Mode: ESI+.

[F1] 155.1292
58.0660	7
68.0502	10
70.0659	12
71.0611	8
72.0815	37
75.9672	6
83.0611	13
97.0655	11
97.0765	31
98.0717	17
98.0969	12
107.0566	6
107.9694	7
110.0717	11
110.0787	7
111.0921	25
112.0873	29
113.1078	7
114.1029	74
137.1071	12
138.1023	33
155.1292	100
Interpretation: Composition C7H15N4+; not identified further. Eluted at 11.8 min.

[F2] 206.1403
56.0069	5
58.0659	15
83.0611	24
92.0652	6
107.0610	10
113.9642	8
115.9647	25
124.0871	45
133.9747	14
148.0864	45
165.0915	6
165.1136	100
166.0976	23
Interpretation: Composition C10H16N5+; not identified further. Eluted at 11.2 min.

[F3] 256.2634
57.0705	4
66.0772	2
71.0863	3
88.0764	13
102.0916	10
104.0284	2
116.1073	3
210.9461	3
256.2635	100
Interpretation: Ion C16H34NO+, likely [M+H]+ of C16H33NO; structure open. Class: Fatty Acyls. Eluted at 10.8 min.

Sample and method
Instrument: Q Exactive
Run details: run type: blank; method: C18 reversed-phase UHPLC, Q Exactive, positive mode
Project: Lab Serum Samples - No Phree Kit 020520
Repository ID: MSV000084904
